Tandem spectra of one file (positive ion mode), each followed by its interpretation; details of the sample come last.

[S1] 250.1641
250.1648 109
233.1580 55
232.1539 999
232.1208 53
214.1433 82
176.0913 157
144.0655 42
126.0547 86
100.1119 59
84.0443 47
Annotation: Ion C11H24NO5+, likely [M+H]+ of C11H23NO5; structure open. Likely class: Organooxygen compounds. Estimated probability 0.97. RT = 27 s.
Peak formulas, by exact mass: 250.1648 precursor; 232.1539 C11H22NO4+; 214.1433 C11H20NO3+; 176.0913 C7H14NO4+; 126.0547 C6H8NO2+; 100.1119 C6H14N+; 84.0443 C4H6NO+
Ranked candidates for C11H23NO5 [M+H]+: 3-[butyl(methyl)amino]-6-(hydroxymethyl)oxane-2,4,5-triol, CCCCN(C)C1C(O)OC(CO)C(O)C1O: 0.24; 3,4,5,6-tetrahydroxy-2-(pentylamino)hexanal, CCCCCNC(C=O)C(O)C(O)C(O)CO: 0.11; CCC(C)N(C)C1C(O)OC(CO)C(O)C1O: 0.04; something else: 0.61

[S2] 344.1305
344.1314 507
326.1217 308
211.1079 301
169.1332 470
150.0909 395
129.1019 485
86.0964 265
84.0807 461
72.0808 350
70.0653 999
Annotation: Composition C13H23NNaO8+; not identified further. Another ion of the same compound would help confirm this. Estimated probability 0.91. RT = 27 s.
Peak formulas, by exact mass: 344.1314 precursor; 326.1217 C13H21NNaO7+; 150.0909 C9H12NO+; 86.0964 C5H12N+; 84.0807 C5H10N+; 72.0808 C4H10N+; 70.0653 C4H8N+

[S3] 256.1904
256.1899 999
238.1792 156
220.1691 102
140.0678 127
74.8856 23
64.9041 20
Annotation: Composition C14H26NO3+; not identified further. Estimated probability 0.97. RT = 126 s.
Peak formulas, by exact mass: 256.1899 precursor; 238.1792 C14H24NO2+; 220.1691 C14H22NO+
Ranked candidates for C14H25NO3 [M+H]+: C=C(C)C1CCC(C)(O)C([N+]2([O-])CCOCC2)C1: 0.12; 3-[(3S,4S)-3-hydroxy-4,5-dimethyl-2-oxohexyl]azepan-2-one, CC(C)C(C)C(O)C(=O)CC1CCCCNC1=O: 0.03; something else: 0.85

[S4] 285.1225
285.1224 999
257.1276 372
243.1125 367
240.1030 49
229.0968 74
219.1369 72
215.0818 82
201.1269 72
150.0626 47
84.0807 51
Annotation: Composition C16H17N2O3+; not identified further. Estimated probability 0.99. RT = 217 s.
Peak formulas, by exact mass: 285.1224 precursor; 257.1276 C15H17N2O2+; 243.1125 C14H15N2O2+; 229.0968 C13H13N2O2+; 215.0818 C12H11N2O2+; 201.1269 C14H17O+; 84.0807 C5H10N+

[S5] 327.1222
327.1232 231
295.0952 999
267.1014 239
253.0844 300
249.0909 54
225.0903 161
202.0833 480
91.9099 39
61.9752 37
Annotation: Composition C19H19O5+; not identified further. Estimated probability 0.95. RT = 239 s.
Peak formulas, by exact mass: 327.1232 precursor; 295.0952 C18H15O4+; 267.1014 C17H15O3+; 249.0909 C17H13O2+; 225.0903 C15H13O2+

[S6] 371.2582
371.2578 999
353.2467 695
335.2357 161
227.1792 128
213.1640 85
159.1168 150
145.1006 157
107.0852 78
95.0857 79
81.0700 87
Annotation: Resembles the [M+H]+ spectrum of 9-acetyl-17-hydroxy-10,14-dimethyl-20-oxahexacyclo[11.9.0.0<2,10>.0<4,9>.0<14, 19>.0<19,21>]docosane (CC(=O)C12CCCCC1CC1C3CC4OC45CC(O)CCC5(C)C3CCC12C, m/z 387.2894); the precursor differs by -CH4. 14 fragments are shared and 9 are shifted. That gives C24H34O3 ([M+H]+). The formula is firmer than the structure. RT = 251 s.
Peak formulas, by exact mass: 371.2578 precursor; 353.2467 C24H33O2+; 335.2357 C24H31O+; 227.1792 C17H23+; 213.1640 C16H21+; 159.1168 C12H15+; 145.1006 C11H13+; 107.0852 C8H11+; 95.0857 C7H11+; 81.0700 C6H9+

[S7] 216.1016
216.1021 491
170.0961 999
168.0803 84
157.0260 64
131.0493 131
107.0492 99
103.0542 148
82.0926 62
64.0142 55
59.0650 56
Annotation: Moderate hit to 3-phenyl-2-pyrrolylpropanoic acid, O=C(O)C(Cc1ccccc1)n1cccc1; C13H13NO2 as [M+H]+. The formula is firmer than the structure. RT = 257 s.
Peak formulas, by exact mass: 216.1021 precursor; 170.0961 C12H12N+; 168.0803 C12H10N+; 131.0493 C9H7O+; 107.0492 C7H7O+; 103.0542 C8H7+

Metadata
Organism: Mus musculus
Mass spectrometer: Q Exactive
Strain: C57BL/6N
Material: stool
Treatment: MV
Latitude and longitude as deposited: 42.06 N, 87.67 W
Sleep: ad libitum
Time: post stress
Extract: methanol-water (1:1)
Method: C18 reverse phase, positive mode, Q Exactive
Dataset: ONR Primary - Stool
MassIVE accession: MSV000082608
